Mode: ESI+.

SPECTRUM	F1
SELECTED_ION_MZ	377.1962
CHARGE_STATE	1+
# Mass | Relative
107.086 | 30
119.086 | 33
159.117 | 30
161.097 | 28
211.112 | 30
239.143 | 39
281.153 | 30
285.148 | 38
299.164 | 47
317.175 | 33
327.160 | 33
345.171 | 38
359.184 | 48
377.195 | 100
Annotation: Fragments: 359.184 C21H27O5+, 299.164 C19H23O3+. Composition C21H29O6+; not identified further. Likely class: Prenol lipids. Estimated probability 1.00. RT 8.6 min.

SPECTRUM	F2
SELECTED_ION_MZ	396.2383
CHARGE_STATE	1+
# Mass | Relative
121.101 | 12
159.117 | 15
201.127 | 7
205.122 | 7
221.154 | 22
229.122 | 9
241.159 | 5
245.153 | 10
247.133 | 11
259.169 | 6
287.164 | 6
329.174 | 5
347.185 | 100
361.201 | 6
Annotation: Ion C21H34NO6+, likely [M+NH4]+ of C21H30O6; structure open. Estimated probability 0.99. RT 8.6 min.

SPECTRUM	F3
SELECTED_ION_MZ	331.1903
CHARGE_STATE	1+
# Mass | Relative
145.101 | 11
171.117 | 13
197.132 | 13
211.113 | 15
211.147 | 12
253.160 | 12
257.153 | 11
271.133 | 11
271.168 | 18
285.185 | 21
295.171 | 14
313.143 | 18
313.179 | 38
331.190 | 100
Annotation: Composition C20H27O4+; not identified further. Estimated probability 1.00. RT 8.6 min.

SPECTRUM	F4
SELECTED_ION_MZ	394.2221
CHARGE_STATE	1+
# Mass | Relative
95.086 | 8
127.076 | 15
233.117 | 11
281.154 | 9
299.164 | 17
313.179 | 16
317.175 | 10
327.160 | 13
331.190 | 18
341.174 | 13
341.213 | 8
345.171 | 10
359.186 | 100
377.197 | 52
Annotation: Ion C21H32NO6+, likely [M+NH4]+ of C21H28O6; structure open. Estimated probability 0.98. RT 8.7 min.

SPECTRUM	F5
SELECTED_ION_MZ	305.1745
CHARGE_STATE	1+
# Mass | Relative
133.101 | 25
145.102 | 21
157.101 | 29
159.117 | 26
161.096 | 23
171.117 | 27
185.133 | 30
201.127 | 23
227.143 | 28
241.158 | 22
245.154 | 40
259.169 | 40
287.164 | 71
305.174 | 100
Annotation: Fragments: 287.164 C18H23O3+, 259.169 C17H23O2+, 245.154 C16H21O2+, 227.143 C16H19O+, 185.133 C14H17+, 157.101 C12H13+. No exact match. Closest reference: parthenolide, C=C1C(=O)OC2C1CCC(C)=CCCC1(C)OC21 ([M+H]+ 249.1485), shifted by +56.0262 (+C3H4O). Formula C18H24O4, [M+H]+. The formula is firmer than the structure. RT 8.7 min.

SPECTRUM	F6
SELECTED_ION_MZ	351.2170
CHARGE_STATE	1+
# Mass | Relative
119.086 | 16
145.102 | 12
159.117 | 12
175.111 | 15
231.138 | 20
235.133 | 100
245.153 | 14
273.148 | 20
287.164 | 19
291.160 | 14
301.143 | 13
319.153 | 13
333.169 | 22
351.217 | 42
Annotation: Peaks explained: 235.133 C14H19O3+, 231.138 C15H19O2+. Composition C20H31O5+; not identified further. Estimated probability 1.00. RT 8.7 min.

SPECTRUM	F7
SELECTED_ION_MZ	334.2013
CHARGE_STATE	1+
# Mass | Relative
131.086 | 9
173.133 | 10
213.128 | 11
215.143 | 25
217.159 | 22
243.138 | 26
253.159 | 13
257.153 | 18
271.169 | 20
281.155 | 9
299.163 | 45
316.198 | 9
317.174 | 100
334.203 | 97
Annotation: Main product ions: 317.174 C19H25O4+, 299.163 C19H23O3+, 243.138 C16H19O2+. Ion C19H28NO4+, likely [M+NH4]+ of C19H24O4; structure open. Estimated probability 0.93. RT 8.7 min.

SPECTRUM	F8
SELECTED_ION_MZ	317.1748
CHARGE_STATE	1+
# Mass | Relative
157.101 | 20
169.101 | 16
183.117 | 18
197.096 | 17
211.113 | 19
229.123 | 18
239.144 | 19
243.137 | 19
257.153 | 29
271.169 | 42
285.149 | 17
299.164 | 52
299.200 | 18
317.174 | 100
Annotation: Composition C19H25O4+; not identified further. Estimated probability 1.00. RT 8.7 min.

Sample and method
Source given for the study: environmental samples
Instrument: Q Exactive
Material: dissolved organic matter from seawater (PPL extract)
Extract: solid phase extraction (PPL), methanol
Method: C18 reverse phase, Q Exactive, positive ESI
Dataset: Lab ETNP 2017 and 2018
Tags: DOM, marine metabolomes
Accession: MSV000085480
